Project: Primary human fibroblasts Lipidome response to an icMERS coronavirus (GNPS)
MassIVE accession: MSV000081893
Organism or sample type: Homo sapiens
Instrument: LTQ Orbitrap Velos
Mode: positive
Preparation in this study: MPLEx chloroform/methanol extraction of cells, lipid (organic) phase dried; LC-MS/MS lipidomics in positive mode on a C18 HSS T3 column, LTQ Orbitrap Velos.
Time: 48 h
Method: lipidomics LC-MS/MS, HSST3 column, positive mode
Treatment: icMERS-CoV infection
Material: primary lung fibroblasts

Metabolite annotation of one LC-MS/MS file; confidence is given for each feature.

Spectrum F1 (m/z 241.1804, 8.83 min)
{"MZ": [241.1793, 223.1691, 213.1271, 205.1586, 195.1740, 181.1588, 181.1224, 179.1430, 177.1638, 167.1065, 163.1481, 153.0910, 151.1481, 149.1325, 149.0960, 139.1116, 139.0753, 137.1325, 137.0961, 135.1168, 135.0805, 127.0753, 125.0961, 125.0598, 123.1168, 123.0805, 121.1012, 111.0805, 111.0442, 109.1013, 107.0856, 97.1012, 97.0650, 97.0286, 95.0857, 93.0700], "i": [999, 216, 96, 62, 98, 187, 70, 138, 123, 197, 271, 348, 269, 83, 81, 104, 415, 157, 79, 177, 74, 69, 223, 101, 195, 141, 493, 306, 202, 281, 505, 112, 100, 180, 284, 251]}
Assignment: Level 3: related to the [M+H-H2O]+ ion of 12-Hydroxy lauric acid, O=C(O)CCCCCCCCCCCO, with +C2H2O (+42.0106 Da). Ion formula C14H25O3+. The scaffold is a hypothesis.
Peak assignments: 241.1793 = precursor | 223.1691 = C14H23O2+ | 205.1586 = C14H21O+ | 181.1588 = C12H21O+ | 181.1224 = C11H17O2+ | 179.1430 = C12H19O+ | 167.1065 = C10H15O2+ | 163.1481 = C12H19+ | 153.0910 = C9H13O2+ | 139.1116 = C9H15O+ | 139.0753 = C8H11O2+ | 137.1325 = C10H17+ | 137.0961 = C9H13O+ | 135.1168 = C10H15+ | 127.0753 = C7H11O2+ | 125.0961 = C8H13O+ | 125.0598 = C7H9O2+ | 123.1168 = C9H15+ | 123.0805 = C8H11O+ | 121.1012 = C9H13+ | 111.0805 = C7H11O+ | 109.1013 = C8H13+ | 107.0856 = C8H11+ | 97.1012 = C7H13+ | 97.0650 = C6H9O+ | 95.0857 = C7H11+ | 93.0700 = C7H9+

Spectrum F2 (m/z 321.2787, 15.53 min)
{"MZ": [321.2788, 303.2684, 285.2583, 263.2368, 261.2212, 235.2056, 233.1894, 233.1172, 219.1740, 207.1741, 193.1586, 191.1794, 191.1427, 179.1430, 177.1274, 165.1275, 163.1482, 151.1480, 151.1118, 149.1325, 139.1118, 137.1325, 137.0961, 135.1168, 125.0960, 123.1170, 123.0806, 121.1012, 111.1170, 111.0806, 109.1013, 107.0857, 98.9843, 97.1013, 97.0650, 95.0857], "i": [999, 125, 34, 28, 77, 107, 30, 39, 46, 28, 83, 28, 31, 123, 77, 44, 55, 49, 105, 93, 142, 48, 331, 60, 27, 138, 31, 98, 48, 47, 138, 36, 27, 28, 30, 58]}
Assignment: Ion C21H37O2+, likely [M+H]+ of C21H36O2; structure open.
Peak assignments: 321.2788 = precursor | 303.2684 = C21H35O+ | 285.2583 = C21H33+ | 263.2368 = C18H31O+ | 261.2212 = C18H29O+ | 235.2056 = C16H27O+ | 233.1894 = C16H25O+ | 219.1740 = C15H23O+ | 207.1741 = C14H23O+ | 193.1586 = C13H21O+ | 191.1794 = C14H23+ | 191.1427 = C13H19O+ | 179.1430 = C12H19O+ | 177.1274 = C12H17O+ | 165.1275 = C11H17O+ | 163.1482 = C12H19+ | 151.1480 = C11H19+ | 151.1118 = C10H15O+ | 149.1325 = C11H17+ | 139.1118 = C9H15O+ | 137.1325 = C10H17+ | 137.0961 = C9H13O+ | 135.1168 = C10H15+ | 125.0960 = C8H13O+ | 123.1170 = C9H15+ | 123.0806 = C8H11O+ | 121.1012 = C9H13+ | 111.1170 = C8H15+ | 111.0806 = C7H11O+ | 109.1013 = C8H13+ | 107.0857 = C8H11+ | 97.1013 = C7H13+ | 97.0650 = C6H9O+ | 95.0857 = C7H11+

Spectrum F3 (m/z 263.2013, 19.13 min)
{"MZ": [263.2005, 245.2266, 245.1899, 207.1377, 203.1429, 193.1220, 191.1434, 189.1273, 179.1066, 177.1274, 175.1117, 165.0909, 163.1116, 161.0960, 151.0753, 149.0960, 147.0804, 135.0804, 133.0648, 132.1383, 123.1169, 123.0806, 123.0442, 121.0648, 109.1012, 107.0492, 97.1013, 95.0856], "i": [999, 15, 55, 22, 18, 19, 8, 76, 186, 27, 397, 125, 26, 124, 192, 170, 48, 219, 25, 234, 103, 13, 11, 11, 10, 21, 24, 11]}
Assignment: The ion is C17H27O2+.
Peak assignments: 263.2005 = precursor | 245.1899 = C17H25O+ | 207.1377 = C13H19O2+ | 203.1429 = C14H19O+ | 193.1220 = C12H17O2+ | 189.1273 = C13H17O+ | 179.1066 = C11H15O2+ | 177.1274 = C12H17O+ | 175.1117 = C12H15O+ | 165.0909 = C10H13O2+ | 163.1116 = C11H15O+ | 161.0960 = C11H13O+ | 151.0753 = C9H11O2+ | 149.0960 = C10H13O+ | 147.0804 = C10H11O+ | 135.0804 = C9H11O+ | 133.0648 = C9H9O+ | 123.1169 = C9H15+ | 107.0492 = C7H7O+ | 97.1013 = C7H13+

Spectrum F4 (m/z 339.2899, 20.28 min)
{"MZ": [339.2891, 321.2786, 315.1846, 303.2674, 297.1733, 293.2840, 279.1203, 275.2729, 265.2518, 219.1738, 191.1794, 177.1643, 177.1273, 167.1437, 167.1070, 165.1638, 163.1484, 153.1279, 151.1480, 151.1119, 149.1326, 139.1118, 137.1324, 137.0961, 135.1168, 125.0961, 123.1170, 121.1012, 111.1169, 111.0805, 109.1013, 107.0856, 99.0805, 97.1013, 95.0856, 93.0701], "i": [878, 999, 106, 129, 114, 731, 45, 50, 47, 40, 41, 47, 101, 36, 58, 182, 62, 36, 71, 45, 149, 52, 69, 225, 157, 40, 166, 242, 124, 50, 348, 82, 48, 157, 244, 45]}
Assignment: Ion C21H39O3+, likely [M+H]+ of C21H38O3; structure open.
Peak assignments: 339.2891 = precursor | 321.2786 = C21H37O2+ | 303.2674 = C21H35O+ | 293.2840 = C20H37O+ | 275.2729 = C20H35+ | 265.2518 = C18H33O+ | 191.1794 = C14H23+ | 177.1643 = C13H21+ | 177.1273 = C12H17O+ | 167.1070 = C10H15O2+ | 165.1638 = C12H21+ | 163.1484 = C12H19+ | 151.1480 = C11H19+ | 151.1119 = C10H15O+ | 149.1326 = C11H17+ | 139.1118 = C9H15O+ | 137.1324 = C10H17+ | 137.0961 = C9H13O+ | 135.1168 = C10H15+ | 125.0961 = C8H13O+ | 123.1170 = C9H15+ | 121.1012 = C9H13+ | 111.1169 = C8H15+ | 111.0805 = C7H11O+ | 109.1013 = C8H13+ | 107.0856 = C8H11+ | 99.0805 = C6H11O+ | 97.1013 = C7H13+ | 95.0856 = C7H11+ | 93.0701 = C7H9+

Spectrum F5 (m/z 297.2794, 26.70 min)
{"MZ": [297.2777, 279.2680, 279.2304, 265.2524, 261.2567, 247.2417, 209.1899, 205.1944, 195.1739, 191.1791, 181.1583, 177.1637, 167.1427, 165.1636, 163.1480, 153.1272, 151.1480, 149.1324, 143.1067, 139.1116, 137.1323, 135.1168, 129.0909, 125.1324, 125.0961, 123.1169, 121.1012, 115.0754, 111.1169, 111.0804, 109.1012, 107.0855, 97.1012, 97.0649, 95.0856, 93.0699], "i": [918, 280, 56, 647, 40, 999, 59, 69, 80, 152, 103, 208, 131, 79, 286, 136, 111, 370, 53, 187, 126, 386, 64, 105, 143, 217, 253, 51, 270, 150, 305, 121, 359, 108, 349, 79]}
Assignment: The ion is C19H37O2+.
Peak assignments: 297.2777 = precursor | 279.2680 = C19H35O+ | 265.2524 = C18H33O+ | 247.2417 = C18H31+ | 209.1899 = C14H25O+ | 195.1739 = C13H23O+ | 181.1583 = C12H21O+ | 167.1427 = C11H19O+ | 165.1636 = C12H21+ | 163.1480 = C12H19+ | 153.1272 = C10H17O+ | 151.1480 = C11H19+ | 149.1324 = C11H17+ | 143.1067 = C8H15O2+ | 139.1116 = C9H15O+ | 137.1323 = C10H17+ | 135.1168 = C10H15+ | 129.0909 = C7H13O2+ | 125.1324 = C9H17+ | 125.0961 = C8H13O+ | 123.1169 = C9H15+ | 121.1012 = C9H13+ | 115.0754 = C6H11O2+ | 111.1169 = C8H15+ | 111.0804 = C7H11O+ | 109.1012 = C8H13+ | 107.0855 = C8H11+ | 97.1012 = C7H13+ | 97.0649 = C6H9O+ | 95.0856 = C7H11+ | 93.0699 = C7H9+

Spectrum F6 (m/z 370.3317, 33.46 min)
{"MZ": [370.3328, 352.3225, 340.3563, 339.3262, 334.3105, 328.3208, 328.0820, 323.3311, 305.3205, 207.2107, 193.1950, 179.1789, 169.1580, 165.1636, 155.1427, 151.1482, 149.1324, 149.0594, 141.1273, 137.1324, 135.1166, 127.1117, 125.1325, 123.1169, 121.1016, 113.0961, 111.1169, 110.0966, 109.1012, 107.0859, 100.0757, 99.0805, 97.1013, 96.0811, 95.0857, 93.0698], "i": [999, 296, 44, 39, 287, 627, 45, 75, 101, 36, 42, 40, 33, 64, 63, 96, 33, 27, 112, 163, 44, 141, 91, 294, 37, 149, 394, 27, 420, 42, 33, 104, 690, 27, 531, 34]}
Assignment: Ion C22H44NO3+, likely [M+H]+ of C22H43NO3; structure open.
Peak assignments: 370.3328 = precursor | 352.3225 = C22H42NO2+ | 334.3105 = C22H40NO+ | 328.3208 = C20H42NO2+ | 207.2107 = C15H27+ | 193.1950 = C14H25+ | 179.1789 = C13H23+ | 169.1580 = C11H21O+ | 165.1636 = C12H21+ | 155.1427 = C10H19O+ | 151.1482 = C11H19+ | 149.1324 = C11H17+ | 141.1273 = C9H17O+ | 137.1324 = C10H17+ | 135.1166 = C10H15+ | 127.1117 = C8H15O+ | 125.1325 = C9H17+ | 123.1169 = C9H15+ | 121.1016 = C9H13+ | 113.0961 = C7H13O+ | 111.1169 = C8H15+ | 109.1012 = C8H13+ | 107.0859 = C8H11+ | 100.0757 = C5H10NO+ | 99.0805 = C6H11O+ | 97.1013 = C7H13+ | 95.0857 = C7H11+ | 93.0698 = C7H9+

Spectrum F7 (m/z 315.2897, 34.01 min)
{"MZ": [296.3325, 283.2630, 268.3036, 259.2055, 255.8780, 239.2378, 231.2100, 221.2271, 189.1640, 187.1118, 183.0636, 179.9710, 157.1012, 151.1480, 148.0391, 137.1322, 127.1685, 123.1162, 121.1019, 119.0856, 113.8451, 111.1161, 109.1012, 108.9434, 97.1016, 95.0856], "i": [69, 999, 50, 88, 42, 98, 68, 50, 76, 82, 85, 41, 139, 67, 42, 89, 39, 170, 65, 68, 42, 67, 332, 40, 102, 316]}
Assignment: Ion C19H39O3+, likely [M+H]+ of C19H38O3; structure open.
Peak assignments: 283.2630 = C18H35O2+ | 239.2378 = C16H31O+ | 231.2100 = C17H27+ | 221.2271 = C16H29+ | 151.1480 = C11H19+ | 137.1322 = C10H17+ | 123.1162 = C9H15+ | 121.1019 = C9H13+ | 119.0856 = C9H11+ | 111.1161 = C8H15+ | 109.1012 = C8H13+ | 97.1016 = C7H13+ | 95.0856 = C7H11+
Possible structures for C19H38O3 [M+H]+ (probability): 0.22 2-methoxyethyl hexadecanoate, CCCCCCCCCCCCCCCC(=O)OCCOC | 0.78 none of these

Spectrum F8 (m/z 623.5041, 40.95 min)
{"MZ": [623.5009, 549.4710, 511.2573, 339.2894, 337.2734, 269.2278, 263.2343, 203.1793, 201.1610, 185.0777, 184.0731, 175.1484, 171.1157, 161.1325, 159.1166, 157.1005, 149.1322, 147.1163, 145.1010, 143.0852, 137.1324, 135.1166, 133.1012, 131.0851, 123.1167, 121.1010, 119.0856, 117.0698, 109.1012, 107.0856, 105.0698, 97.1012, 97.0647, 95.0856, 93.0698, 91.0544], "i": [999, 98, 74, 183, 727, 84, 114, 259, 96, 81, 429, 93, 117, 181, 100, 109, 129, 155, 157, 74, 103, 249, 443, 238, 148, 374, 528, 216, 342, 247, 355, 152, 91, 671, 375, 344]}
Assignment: Formula only (level 4): ion C41H67O4+; adduct uncertain.
Peak assignments: 623.5009 = precursor | 549.4710 = C38H61O2+ | 339.2894 = C21H39O3+ | 337.2734 = C21H37O3+ | 269.2278 = C20H29+ | 203.1793 = C15H23+ | 175.1484 = C13H19+ | 171.1157 = C13H15+ | 161.1325 = C12H17+ | 159.1166 = C12H15+ | 157.1005 = C12H13+ | 149.1322 = C11H17+ | 147.1163 = C11H15+ | 145.1010 = C11H13+ | 143.0852 = C11H11+ | 137.1324 = C10H17+ | 135.1166 = C10H15+ | 133.1012 = C10H13+ | 131.0851 = C10H11+ | 123.1167 = C9H15+ | 121.1010 = C9H13+ | 119.0856 = C9H11+ | 117.0698 = C9H9+ | 109.1012 = C8H13+ | 107.0856 = C8H11+ | 105.0698 = C8H9+ | 97.1012 = C7H13+ | 97.0647 = C6H9O+ | 95.0856 = C7H11+ | 93.0698 = C7H9+ | 91.0544 = C7H7+

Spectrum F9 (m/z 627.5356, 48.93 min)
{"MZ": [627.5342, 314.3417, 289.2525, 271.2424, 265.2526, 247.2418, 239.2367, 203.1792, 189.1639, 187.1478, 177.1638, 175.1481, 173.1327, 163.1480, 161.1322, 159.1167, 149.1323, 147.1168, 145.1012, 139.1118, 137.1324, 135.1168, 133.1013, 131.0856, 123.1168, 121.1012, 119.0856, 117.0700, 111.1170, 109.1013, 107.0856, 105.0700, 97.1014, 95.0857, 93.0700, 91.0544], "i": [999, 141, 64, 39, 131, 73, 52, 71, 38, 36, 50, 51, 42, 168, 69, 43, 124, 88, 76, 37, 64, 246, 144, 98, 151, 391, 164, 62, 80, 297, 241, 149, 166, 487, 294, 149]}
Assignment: Ion C41H71O4+, likely [M+H-H2O]+ of C41H72O5; structure open. Likely class: Glycerolipids.
Peak assignments: 627.5342 = precursor | 289.2525 = C20H33O+ | 271.2424 = C20H31+ | 265.2526 = C18H33O+ | 247.2418 = C18H31+ | 239.2367 = C16H31O+ | 203.1792 = C15H23+ | 189.1639 = C14H21+ | 187.1478 = C14H19+ | 177.1638 = C13H21+ | 175.1481 = C13H19+ | 173.1327 = C13H17+ | 163.1480 = C12H19+ | 161.1322 = C12H17+ | 159.1167 = C12H15+ | 149.1323 = C11H17+ | 147.1168 = C11H15+ | 145.1012 = C11H13+ | 139.1118 = C9H15O+ | 137.1324 = C10H17+ | 135.1168 = C10H15+ | 133.1013 = C10H13+ | 131.0856 = C10H11+ | 123.1168 = C9H15+ | 121.1012 = C9H13+ | 119.0856 = C9H11+ | 117.0700 = C9H9+ | 111.1170 = C8H15+ | 109.1013 = C8H13+ | 107.0856 = C8H11+ | 105.0700 = C8H9+ | 97.1014 = C7H13+ | 95.0857 = C7H11+ | 93.0700 = C7H9+ | 91.0544 = C7H7+

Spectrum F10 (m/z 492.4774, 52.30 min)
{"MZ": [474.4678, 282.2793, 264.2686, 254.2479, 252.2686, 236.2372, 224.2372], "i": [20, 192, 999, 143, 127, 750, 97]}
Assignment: Cer 32:1;O2, C32H63NO3, [M+H-H2O]+; ceramide by its class-specific fragments.
Peak assignments: 282.2793 = C18H36NO+ | 264.2686 = C18H34N+ | 254.2479 = C16H32NO+ | 252.2686 = C17H34N+ | 236.2372 = C16H30N+ | 224.2372 = C15H30N+

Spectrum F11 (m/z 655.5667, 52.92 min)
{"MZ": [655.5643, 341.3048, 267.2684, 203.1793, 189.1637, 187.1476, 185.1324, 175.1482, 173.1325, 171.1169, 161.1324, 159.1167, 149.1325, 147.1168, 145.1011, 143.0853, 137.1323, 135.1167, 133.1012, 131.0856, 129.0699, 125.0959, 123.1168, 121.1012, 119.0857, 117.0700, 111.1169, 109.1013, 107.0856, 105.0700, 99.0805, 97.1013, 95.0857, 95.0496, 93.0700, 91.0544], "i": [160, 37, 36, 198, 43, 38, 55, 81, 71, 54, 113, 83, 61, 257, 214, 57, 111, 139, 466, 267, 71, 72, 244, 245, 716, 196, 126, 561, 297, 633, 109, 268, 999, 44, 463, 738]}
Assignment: Ion C43H75O4+, likely [M+H-H2O]+ of C43H76O5; structure open.
Peak assignments: 655.5643 = precursor | 203.1793 = C15H23+ | 189.1637 = C14H21+ | 185.1324 = C14H17+ | 175.1482 = C13H19+ | 173.1325 = C13H17+ | 171.1169 = C13H15+ | 161.1324 = C12H17+ | 159.1167 = C12H15+ | 149.1325 = C11H17+ | 147.1168 = C11H15+ | 145.1011 = C11H13+ | 143.0853 = C11H11+ | 137.1323 = C10H17+ | 135.1167 = C10H15+ | 133.1012 = C10H13+ | 131.0856 = C10H11+ | 129.0699 = C10H9+ | 125.0959 = C8H13O+ | 123.1168 = C9H15+ | 121.1012 = C9H13+ | 119.0857 = C9H11+ | 117.0700 = C9H9+ | 111.1169 = C8H15+ | 109.1013 = C8H13+ | 107.0856 = C8H11+ | 105.0700 = C8H9+ | 99.0805 = C6H11O+ | 97.1013 = C7H13+ | 95.0857 = C7H11+ | 95.0496 = C6H7O+ | 93.0700 = C7H9+ | 91.0544 = C7H7+

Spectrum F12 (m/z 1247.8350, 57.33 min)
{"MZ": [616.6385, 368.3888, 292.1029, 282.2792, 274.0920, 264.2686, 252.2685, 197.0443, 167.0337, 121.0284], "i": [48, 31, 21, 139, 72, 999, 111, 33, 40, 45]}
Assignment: The ion is C65H119N2O20+. Likely class: Sphingolipids.
Peak assignments: 282.2792 = C18H36NO+ | 274.0920 = C11H16NO7+ | 264.2686 = C18H34N+ | 252.2685 = C17H34N+ | 121.0284 = C7H5O2+

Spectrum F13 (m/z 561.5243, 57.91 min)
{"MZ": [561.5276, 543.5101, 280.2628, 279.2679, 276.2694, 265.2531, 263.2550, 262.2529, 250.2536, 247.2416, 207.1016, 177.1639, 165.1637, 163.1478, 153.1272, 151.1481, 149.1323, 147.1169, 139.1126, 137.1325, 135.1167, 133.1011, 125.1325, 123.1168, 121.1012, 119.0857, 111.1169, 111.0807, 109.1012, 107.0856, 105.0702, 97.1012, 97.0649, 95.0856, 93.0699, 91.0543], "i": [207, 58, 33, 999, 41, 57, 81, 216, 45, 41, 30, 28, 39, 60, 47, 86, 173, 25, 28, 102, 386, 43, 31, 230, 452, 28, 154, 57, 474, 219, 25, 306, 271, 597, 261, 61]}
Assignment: Tentative composition C37H69O3+.
Peak assignments: 561.5276 = precursor | 543.5101 = C37H67O2+ | 279.2679 = C19H35O+ | 265.2531 = C18H33O+ | 247.2416 = C18H31+ | 163.1478 = C12H19+ | 153.1272 = C10H17O+ | 151.1481 = C11H19+ | 149.1323 = C11H17+ | 137.1325 = C10H17+ | 135.1167 = C10H15+ | 133.1011 = C10H13+ | 123.1168 = C9H15+ | 121.1012 = C9H13+ | 111.1169 = C8H15+ | 111.0807 = C7H11O+ | 109.1012 = C8H13+ | 107.0856 = C8H11+ | 97.1012 = C7H13+ | 97.0649 = C6H9O+ | 95.0856 = C7H11+ | 93.0699 = C7H9+ | 91.0543 = C7H7+

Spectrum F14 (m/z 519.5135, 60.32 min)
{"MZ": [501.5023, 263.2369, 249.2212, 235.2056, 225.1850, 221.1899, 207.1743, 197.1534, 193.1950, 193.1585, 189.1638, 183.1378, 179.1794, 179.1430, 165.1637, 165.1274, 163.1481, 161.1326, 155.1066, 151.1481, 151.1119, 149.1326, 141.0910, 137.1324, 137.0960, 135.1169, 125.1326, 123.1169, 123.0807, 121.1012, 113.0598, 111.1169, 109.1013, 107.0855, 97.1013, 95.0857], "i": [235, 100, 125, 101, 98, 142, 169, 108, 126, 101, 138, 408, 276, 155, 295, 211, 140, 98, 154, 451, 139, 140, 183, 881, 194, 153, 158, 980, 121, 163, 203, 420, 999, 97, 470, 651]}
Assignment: Ion C35H67O2+, likely [M+H]+ of C35H66O2; structure open.
Peak assignments: 501.5023 = C35H65O+ | 263.2369 = C18H31O+ | 249.2212 = C17H29O+ | 235.2056 = C16H27O+ | 225.1850 = C14H25O2+ | 221.1899 = C15H25O+ | 207.1743 = C14H23O+ | 197.1534 = C12H21O2+ | 193.1950 = C14H25+ | 193.1585 = C13H21O+ | 189.1638 = C14H21+ | 183.1378 = C11H19O2+ | 179.1794 = C13H23+ | 179.1430 = C12H19O+ | 165.1637 = C12H21+ | 165.1274 = C11H17O+ | 163.1481 = C12H19+ | 161.1326 = C12H17+ | 155.1066 = C9H15O2+ | 151.1481 = C11H19+ | 151.1119 = C10H15O+ | 149.1326 = C11H17+ | 141.0910 = C8H13O2+ | 137.1324 = C10H17+ | 137.0960 = C9H13O+ | 135.1169 = C10H15+ | 125.1326 = C9H17+ | 123.1169 = C9H15+ | 123.0807 = C8H11O+ | 121.1012 = C9H13+ | 113.0598 = C6H9O2+ | 111.1169 = C8H15+ | 109.1013 = C8H13+ | 107.0855 = C8H11+ | 97.1013 = C7H13+ | 95.0857 = C7H11+
Possible structures for C35H66O2 [M+H]+ (probability): 0.12 CCCCCCCCCCCCCCCCCCCCCCCCCCCCCCC1=CC(C)OC1=O (in silico) | 0.88 none of these

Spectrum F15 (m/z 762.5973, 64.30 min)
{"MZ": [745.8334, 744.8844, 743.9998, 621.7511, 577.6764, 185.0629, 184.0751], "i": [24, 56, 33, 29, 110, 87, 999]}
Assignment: Level 3: PC 34:0 | C42H84NO8P | [M+H]+. Only the total of carbons and double bonds is known.
Peak assignments: 184.0751 = C12H10NO+

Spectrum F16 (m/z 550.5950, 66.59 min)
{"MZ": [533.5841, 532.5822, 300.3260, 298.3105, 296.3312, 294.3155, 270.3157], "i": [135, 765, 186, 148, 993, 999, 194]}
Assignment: The ion is C37H76NO+.
Peak assignments: 532.5822 = C37H74N+ | 300.3260 = C19H42NO+ | 298.3105 = C19H40NO+ | 296.3312 = C20H42N+ | 294.3155 = C20H40N+ | 270.3157 = C18H40N+

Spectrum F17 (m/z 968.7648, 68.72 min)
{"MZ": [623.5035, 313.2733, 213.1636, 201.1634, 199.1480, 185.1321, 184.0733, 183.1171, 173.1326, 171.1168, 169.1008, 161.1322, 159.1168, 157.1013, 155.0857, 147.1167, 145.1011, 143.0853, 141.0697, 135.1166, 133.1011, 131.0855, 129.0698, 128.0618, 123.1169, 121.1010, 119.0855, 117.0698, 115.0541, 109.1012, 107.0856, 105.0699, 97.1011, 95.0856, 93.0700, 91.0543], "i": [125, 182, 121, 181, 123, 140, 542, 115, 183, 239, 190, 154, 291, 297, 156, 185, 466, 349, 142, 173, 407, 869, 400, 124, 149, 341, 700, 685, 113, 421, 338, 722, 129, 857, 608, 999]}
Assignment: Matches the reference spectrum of TG 60:12: C63H98O6, ion [M+NH4]+. Only the total of carbons and double bonds is known.
Peak assignments: 213.1636 = C16H21+ | 201.1634 = C15H21+ | 199.1480 = C15H19+ | 185.1321 = C14H17+ | 183.1171 = C14H15+ | 173.1326 = C13H17+ | 171.1168 = C13H15+ | 169.1008 = C13H13+ | 161.1322 = C12H17+ | 159.1168 = C12H15+ | 157.1013 = C12H13+ | 155.0857 = C12H11+ | 147.1167 = C11H15+ | 145.1011 = C11H13+ | 143.0853 = C11H11+ | 141.0697 = C11H9+ | 135.1166 = C10H15+ | 133.1011 = C10H13+ | 131.0855 = C10H11+ | 129.0698 = C10H9+ | 123.1169 = C9H15+ | 121.1010 = C9H13+ | 119.0855 = C9H11+ | 117.0698 = C9H9+ | 115.0541 = C9H7+ | 109.1012 = C8H13+ | 107.0856 = C8H11+ | 105.0699 = C8H9+ | 97.1011 = C7H13+ | 95.0856 = C7H11+ | 93.0700 = C7H9+ | 91.0543 = C7H7+

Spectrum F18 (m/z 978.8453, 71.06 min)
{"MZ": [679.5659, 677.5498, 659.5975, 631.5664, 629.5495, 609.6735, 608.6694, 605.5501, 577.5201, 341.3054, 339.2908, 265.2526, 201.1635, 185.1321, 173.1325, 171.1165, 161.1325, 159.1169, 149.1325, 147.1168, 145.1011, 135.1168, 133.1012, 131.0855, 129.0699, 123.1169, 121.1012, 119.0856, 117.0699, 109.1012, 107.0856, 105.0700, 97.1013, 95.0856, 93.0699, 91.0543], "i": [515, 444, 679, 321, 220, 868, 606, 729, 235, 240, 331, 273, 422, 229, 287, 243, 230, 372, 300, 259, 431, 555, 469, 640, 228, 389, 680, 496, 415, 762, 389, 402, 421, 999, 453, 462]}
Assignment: Tentative composition C63H112NO6+. Likely class: Glycerolipids.
Peak assignments: 679.5659 = C45H75O4+ | 677.5498 = C45H73O4+ | 659.5975 = C43H79O4+ | 631.5664 = C41H75O4+ | 629.5495 = C41H73O4+ | 608.6694 = C41H86NO+ | 605.5501 = C39H73O4+ | 577.5201 = C37H69O4+ | 341.3054 = C21H41O3+ | 339.2908 = C21H39O3+ | 265.2526 = C18H33O+ | 201.1635 = C15H21+ | 185.1321 = C14H17+ | 173.1325 = C13H17+ | 171.1165 = C13H15+ | 161.1325 = C12H17+ | 159.1169 = C12H15+ | 149.1325 = C11H17+ | 147.1168 = C11H15+ | 145.1011 = C11H13+ | 135.1168 = C10H15+ | 133.1012 = C10H13+ | 131.0855 = C10H11+ | 129.0699 = C10H9+ | 123.1169 = C9H15+ | 121.1012 = C9H13+ | 119.0856 = C9H11+ | 117.0699 = C9H9+ | 109.1012 = C8H13+ | 107.0856 = C8H11+ | 105.0700 = C8H9+ | 97.1013 = C7H13+ | 95.0856 = C7H11+ | 93.0699 = C7H9+ | 91.0543 = C7H7+

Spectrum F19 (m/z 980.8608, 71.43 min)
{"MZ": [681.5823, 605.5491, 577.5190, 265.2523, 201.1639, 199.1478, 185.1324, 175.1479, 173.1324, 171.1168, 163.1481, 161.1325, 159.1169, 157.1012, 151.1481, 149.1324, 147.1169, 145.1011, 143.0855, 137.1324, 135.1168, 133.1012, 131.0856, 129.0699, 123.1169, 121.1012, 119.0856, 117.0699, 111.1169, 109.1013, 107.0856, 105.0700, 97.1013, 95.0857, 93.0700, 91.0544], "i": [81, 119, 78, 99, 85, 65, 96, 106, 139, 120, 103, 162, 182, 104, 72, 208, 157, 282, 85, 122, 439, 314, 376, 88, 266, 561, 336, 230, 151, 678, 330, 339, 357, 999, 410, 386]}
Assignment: Ion C63H114NO6+, likely [M+NH4]+ of C63H110O6; structure open.
Peak assignments: 681.5823 = C45H77O4+ | 605.5491 = C39H73O4+ | 577.5190 = C37H69O4+ | 265.2523 = C18H33O+ | 201.1639 = C15H21+ | 199.1478 = C15H19+ | 185.1324 = C14H17+ | 175.1479 = C13H19+ | 173.1324 = C13H17+ | 171.1168 = C13H15+ | 163.1481 = C12H19+ | 161.1325 = C12H17+ | 159.1169 = C12H15+ | 157.1012 = C12H13+ | 151.1481 = C11H19+ | 149.1324 = C11H17+ | 147.1169 = C11H15+ | 145.1011 = C11H13+ | 143.0855 = C11H11+ | 137.1324 = C10H17+ | 135.1168 = C10H15+ | 133.1012 = C10H13+ | 131.0856 = C10H11+ | 129.0699 = C10H9+ | 123.1169 = C9H15+ | 121.1012 = C9H13+ | 119.0856 = C9H11+ | 117.0699 = C9H9+ | 111.1169 = C8H15+ | 109.1013 = C8H13+ | 107.0856 = C8H11+ | 105.0700 = C8H9+ | 97.1013 = C7H13+ | 95.0857 = C7H11+ | 93.0700 = C7H9+ | 91.0544 = C7H7+

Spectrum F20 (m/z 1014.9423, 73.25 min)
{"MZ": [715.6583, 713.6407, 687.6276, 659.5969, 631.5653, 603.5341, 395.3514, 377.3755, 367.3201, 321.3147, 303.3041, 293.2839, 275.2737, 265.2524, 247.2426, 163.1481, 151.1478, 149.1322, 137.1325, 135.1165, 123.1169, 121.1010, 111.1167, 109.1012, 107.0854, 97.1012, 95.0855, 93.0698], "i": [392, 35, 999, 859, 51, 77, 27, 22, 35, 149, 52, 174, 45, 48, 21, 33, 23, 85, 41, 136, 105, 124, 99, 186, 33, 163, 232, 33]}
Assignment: triacylglycerol; TG 62:3; C65H120O6; [M+NH4]+.
Peak assignments: 715.6583 = C47H87O4+ | 687.6276 = C45H83O4+ | 659.5969 = C43H79O4+ | 631.5653 = C41H75O4+ | 603.5341 = C39H71O4+ | 321.3147 = C22H41O+ | 303.3041 = C22H39+ | 293.2839 = C20H37O+ | 275.2737 = C20H35+ | 265.2524 = C18H33O+ | 149.1322 = C11H17+ | 137.1325 = C10H17+ | 135.1165 = C10H15+ | 123.1169 = C9H15+ | 121.1010 = C9H13+ | 111.1167 = C8H15+ | 109.1012 = C8H13+ | 97.1012 = C7H13+ | 95.0855 = C7H11+

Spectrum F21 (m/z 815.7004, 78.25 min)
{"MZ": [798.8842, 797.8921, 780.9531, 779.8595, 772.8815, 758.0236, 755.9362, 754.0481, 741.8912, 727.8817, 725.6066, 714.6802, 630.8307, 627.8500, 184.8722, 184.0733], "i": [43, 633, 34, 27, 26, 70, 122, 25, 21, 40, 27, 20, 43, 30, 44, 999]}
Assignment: Level 3: SM 42:1;O2 | C47H95N2O6P | [M+H]+.
Peak assignments: 184.0733 = C5H15NO4P+
